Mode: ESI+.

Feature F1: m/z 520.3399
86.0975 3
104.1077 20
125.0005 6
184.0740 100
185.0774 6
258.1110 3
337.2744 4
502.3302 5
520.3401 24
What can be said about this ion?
LPC 18:2, C26H50NO7P, [M+H]+; lysophosphatidylcholine by its class-specific fragments. Observed at 409 s.
Peaks:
  520.3401 precursor
  502.3302 C26H49NO6P+ (H2O lost)
  184.0740 C5H15NO4P+
  125.0005 C2H6O4P+
  104.1077 C5H14NO+

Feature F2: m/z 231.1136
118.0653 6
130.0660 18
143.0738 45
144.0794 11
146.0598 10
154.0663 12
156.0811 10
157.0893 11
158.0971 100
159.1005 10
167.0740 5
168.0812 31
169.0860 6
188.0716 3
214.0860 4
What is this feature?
Tetrahydroharman-3-carboxylic acid, C13H14N2O2, [M+H]+, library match (level 2). SMILES O=C(O)C1Cc2c([nH]c3ccccc23)C(C)N1. Observed at 114 s.
Peaks:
  214.0860 C13H12NO2+ (NH3 lost)
  188.0716 C11H10NO2+ (C2H5N lost)
  168.0812 C12H10N+ (CH5NO2 lost)
  158.0971 C11H12N+ (C2H3NO2 lost)
  157.0893 C11H11N+•
  156.0811 C11H10N+ (C2H5NO2 lost)
  154.0663 C11H8N+ (C2H7NO2 lost)
  146.0598 C9H8NO+ (C4H7NO lost)
  143.0738 C10H9N+•
  130.0660 C9H8N+ indolylmethyl (quinolinium)
  118.0653 C8H8N+

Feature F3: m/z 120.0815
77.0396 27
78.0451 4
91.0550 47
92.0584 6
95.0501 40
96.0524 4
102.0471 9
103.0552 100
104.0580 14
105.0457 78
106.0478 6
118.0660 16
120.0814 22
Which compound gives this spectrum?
Ion formula C8H10N+; adduct and structure open. Observed at 30 s.
Peaks:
  103.0552 C8H7+ (NH3 lost)
  91.0550 C7H7+ (CH3N lost)
  77.0396 C6H5+ (C2H5N lost)

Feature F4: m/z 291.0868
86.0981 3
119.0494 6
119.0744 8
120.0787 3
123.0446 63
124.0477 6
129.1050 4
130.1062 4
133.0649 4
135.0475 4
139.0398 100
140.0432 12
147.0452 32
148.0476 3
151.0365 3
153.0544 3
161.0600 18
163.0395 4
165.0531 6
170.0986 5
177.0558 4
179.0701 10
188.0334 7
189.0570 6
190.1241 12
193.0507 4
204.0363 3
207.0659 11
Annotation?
C15H14O6, [M+H]+: epicatechin or an isomer (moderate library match). Oc1cc(O)c2c(c1)OC(c1ccc(O)c(O)c1)C(O)C2 The spectrum does not separate it from 3`,4,4`,5,7-Pentahydroxyflavan (Oc1cc(O)c2c(c1)OC(c1ccc(O)c(O)c1)CC2O). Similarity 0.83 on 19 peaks. Observed at 164 s.
Peaks:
  207.0659 C11H11O4+ (C4H4O2 lost)
  179.0701 C10H11O3+
  177.0558 C10H9O3+
  163.0395 C9H7O3+
  161.0600 C10H9O2+
  153.0544 C8H9O3+
  147.0452 C9H7O2+
  139.0398 C7H7O3+
  133.0649 C9H9O+
  123.0446 C7H7O2+
  119.0494 C8H7O+

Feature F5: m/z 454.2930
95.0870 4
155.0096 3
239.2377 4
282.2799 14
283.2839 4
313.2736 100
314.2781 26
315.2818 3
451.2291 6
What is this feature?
Level 3: LPE 16:0 | C21H44NO7P | [M+H]+. The spectrum gives chain length, not branching or attachment site. Observed at 419 s.
Peaks:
  313.2736 C19H37O3+
  282.2799 C18H36NO+
  239.2377 C16H31O+
  95.0870 C7H11+

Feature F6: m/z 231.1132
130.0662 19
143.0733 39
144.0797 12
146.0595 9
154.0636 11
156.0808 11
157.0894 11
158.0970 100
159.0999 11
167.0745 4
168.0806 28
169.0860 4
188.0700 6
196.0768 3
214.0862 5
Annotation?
Level 2: Tetrahydroharman-3-carboxylic acid | C13H14N2O2 | [M+H]+ | CC1NC(C(=O)O)Cc2c1[nH]c1ccccc21. Observed at 163 s.
Peaks:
  214.0862 C13H12NO2+ (NH3 lost)
  196.0768 C13H10NO+ (H2O + NH3 lost)
  168.0806 C12H10N+ (CH5NO2 lost)
  158.0970 C11H12N+ (C2H3NO2 lost)
  157.0894 C11H11N+•
  156.0808 C11H10N+ (C2H5NO2 lost)
  143.0733 C10H9N+•
  130.0662 C9H8N+ indolylmethyl (quinolinium)

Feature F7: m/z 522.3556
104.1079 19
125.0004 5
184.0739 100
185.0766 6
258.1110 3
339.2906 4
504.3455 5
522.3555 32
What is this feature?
LPC 18:1, C26H52NO7P, [M+H]+; lysophosphatidylcholine by its class-specific fragments. Observed at 431 s.
Peaks:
  522.3555 precursor
  504.3455 C26H51NO6P+ (H2O lost)
  339.2906 C21H39O3+
  184.0739 C5H15NO4P+
  125.0004 C2H6O4P+
  104.1079 C5H14NO+

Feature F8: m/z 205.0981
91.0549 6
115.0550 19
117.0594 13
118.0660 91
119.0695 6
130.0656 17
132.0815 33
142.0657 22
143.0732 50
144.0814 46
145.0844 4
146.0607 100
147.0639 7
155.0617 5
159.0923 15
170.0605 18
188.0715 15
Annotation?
Level 2: Tryptophan | C11H12N2O2 | [M+H]+ | c1ccc2[nH]cc(CC(N)C(=O)O)c2c1 No standard was run, so an isomer is possible. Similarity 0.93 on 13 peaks. Observed at 54 s.
Peaks:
  188.0715 C11H10NO2+ (NH3 lost)
  170.0605 C11H8NO+ (H2O + NH3 lost)
  159.0923 C10H11N2+ tryptophan immonium
  146.0607 C9H8NO+ (C2H5NO lost)
  144.0814 C10H10N+ (CH3NO2 lost)
  143.0732 C10H9N+•
  142.0657 C10H8N+ (CH5NO2 lost)
  132.0815 C9H10N+ (C2H3NO2 lost)
  130.0656 C9H8N+ indolylmethyl (quinolinium)
  118.0660 C8H8N+ (C3H5NO2 lost)
  115.0550 C9H7+ (C2H6N2O2 lost)
  91.0549 C7H7+

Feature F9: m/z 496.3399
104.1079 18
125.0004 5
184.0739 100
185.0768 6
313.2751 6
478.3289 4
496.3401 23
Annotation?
lysophosphatidylcholine; LPC 16:0; C24H50NO7P; [M+H]+. Observed at 421 s.
Peaks:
  496.3401 precursor
  478.3289 C24H49NO6P+ (H2O lost)
  313.2751 C19H37O3+
  184.0739 C5H15NO4P+
  125.0004 C2H6O4P+
  104.1079 C5H14NO+

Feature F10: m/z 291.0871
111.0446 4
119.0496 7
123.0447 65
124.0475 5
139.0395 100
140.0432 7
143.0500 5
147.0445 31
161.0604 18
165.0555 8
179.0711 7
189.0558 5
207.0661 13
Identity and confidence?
C15H14O6, seen as [M+H]+. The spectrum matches epicatechin, C1c2c(O)cc(O)cc2OC(c2ccc(O)c(O)c2)C1O (MSI level 2). Could also be 3`,4,4`,5,7-Pentahydroxyflavan (Oc1cc(O)c2c(c1)OC(c1ccc(O)c(O)c1)CC2O). Observed at 106 s.
Peaks:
  207.0661 C11H11O4+ (C4H4O2 lost)
  189.0558 C11H9O3+
  179.0711 C10H11O3+
  165.0555 C9H9O3+
  161.0604 C10H9O2+
  147.0445 C9H7O2+
  143.0500 C10H7O+
  139.0395 C7H7O3+
  123.0447 C7H7O2+
  119.0496 C8H7O+
  111.0446 C6H7O2+

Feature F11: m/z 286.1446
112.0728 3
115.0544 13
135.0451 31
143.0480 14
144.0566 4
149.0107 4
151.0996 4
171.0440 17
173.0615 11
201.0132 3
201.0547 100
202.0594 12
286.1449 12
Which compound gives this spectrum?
[M+H]+ of Piperine (C17H19NO3); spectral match. O=C(C=CC=Cc1ccc2c(c1)OCO2)N1CCCCC1. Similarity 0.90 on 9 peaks. Observed at 362 s.
Peaks:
  286.1449 precursor
  201.0547 C12H9O3+ (C5H11N lost)
  173.0615 C11H9O2+
  171.0440 C11H7O2+
  135.0451 C8H7O2+
  115.0544 C9H7+

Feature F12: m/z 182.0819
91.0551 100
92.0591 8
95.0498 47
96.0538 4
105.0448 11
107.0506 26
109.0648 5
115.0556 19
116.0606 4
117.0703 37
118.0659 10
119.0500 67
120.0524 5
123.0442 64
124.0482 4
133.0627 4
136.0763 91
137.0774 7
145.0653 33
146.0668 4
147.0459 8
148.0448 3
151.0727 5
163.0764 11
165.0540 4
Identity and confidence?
Tentative: Tyrosine (C9H11NO3, [M+H]+), NC(Cc1ccc(O)cc1)C(=O)O, or a close isomer. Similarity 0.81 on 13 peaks. Observed at 23 s.
Peaks:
  136.0763 C8H10NO+ (CH2O2 lost)
  123.0442 C7H7O2+ (C2H5NO lost)
  119.0500 C8H7O+ (CH5NO2 lost)
  118.0659 C8H8N+ (CH2O2 + H2O lost)
  109.0648 C7H9O+ (C2H3NO2 lost)
  107.0506 C7H7O+ (C2H5NO2 lost)
  95.0498 C6H7O+ (C3H5NO2 lost)
  91.0551 C7H7+ (C2H5NO3 lost)

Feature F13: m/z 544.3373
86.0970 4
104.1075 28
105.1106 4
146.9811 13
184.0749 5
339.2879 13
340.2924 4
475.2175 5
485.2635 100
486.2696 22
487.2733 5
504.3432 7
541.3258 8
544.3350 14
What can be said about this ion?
Level 3: C26H52NO7P | [M+Na]+ | LPC 18:1 or isomer. Double-bond position and branching are not determined. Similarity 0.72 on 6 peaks. Observed at 433 s.
Peaks:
  485.2635 C23H43NaO7P+ (C3H9N lost)
  339.2879 C19H40NaO3+
  104.1075 C5H14NO+
  86.0970 C5H12N+

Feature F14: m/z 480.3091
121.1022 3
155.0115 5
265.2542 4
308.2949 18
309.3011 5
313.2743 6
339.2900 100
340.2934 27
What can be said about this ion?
Lipid: LPE 18:1 (C23H46NO7P, [M+H]+). Double-bond position and branching are not determined. Observed at 429 s.
Peaks:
  339.2900 C21H39O3+
  313.2743 C19H37O3+
  308.2949 C20H38NO+
  155.0115 C3H8O5P+

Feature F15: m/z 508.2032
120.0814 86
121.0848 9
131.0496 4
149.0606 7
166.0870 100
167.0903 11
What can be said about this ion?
Not annotated. Observed at 30 s.

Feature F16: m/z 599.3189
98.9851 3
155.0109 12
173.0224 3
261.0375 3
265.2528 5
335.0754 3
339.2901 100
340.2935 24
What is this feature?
Likely formula C27H51O12P ([M+H]+, ion C27H52O12P+). Observed at 416 s.
Peaks:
  339.2901 C21H39O3+
  265.2528 C18H33O+
  155.0109 C3H8O5P+

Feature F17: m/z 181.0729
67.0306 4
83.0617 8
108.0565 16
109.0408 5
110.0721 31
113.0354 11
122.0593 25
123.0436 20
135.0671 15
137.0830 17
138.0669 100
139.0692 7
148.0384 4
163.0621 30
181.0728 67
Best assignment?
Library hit: Theobromine; C7H8N4O2; [M+H]+; Cn1cnc2c1c(=O)[nH]c(=O)n2C. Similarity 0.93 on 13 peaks. Observed at 41 s.
Peaks:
  181.0728 precursor
  163.0621 C7H7N4O+ (H2O lost)
  138.0669 C6H8N3O+ (HNCO lost)
  137.0830 C6H9N4+ (CO2 lost)
  135.0671 C6H7N4+ (CH2O2 lost)
  123.0436 C5H5N3O+•
  122.0593 C5H6N4+•
  113.0354 C4H5N2O2+ (C3H4N2 lost)
  110.0721 C5H8N3+ (C2HNO2 lost)
  109.0408 C5H5N2O+ (C2H4N2O lost)
  108.0565 C5H6N3+ (C2H3NO2 lost)
  83.0617 C4H7N2+ (C3H2N2O2 lost)

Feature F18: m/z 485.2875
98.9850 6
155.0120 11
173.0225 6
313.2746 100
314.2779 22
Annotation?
C22H45O9P, seen as [M+H]+: LPG 16:0. Observed at 428 s.
Peaks:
  313.2746 C19H37O3+
  173.0225 C3H10O6P+
  155.0120 C3H8O5P+

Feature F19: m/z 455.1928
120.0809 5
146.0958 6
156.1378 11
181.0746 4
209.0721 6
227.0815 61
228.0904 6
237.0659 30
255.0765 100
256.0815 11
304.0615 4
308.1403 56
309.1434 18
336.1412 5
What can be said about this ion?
Unassigned. Observed at 321 s.

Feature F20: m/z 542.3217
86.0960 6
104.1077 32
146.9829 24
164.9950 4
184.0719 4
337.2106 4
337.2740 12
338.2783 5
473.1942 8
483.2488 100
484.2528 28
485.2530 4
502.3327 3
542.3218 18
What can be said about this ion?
Likely formula C26H50NO7P ([M+Na]+, ion C26H50NNaO7P+). Observed at 410 s.
Peaks:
  542.3218 precursor
  483.2488 C23H41NaO7P+ (C3H9N lost)
  146.9829 C2H5NaO4P+
  104.1077 C5H14NO+
  86.0960 C5H12N+

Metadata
Source given for the study: food metagenome
MS platform: maXis
Material: beverage
Extract: ethanol-water
Method: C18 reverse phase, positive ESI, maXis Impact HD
Data set: GFOP - Food - Plate1-26;28
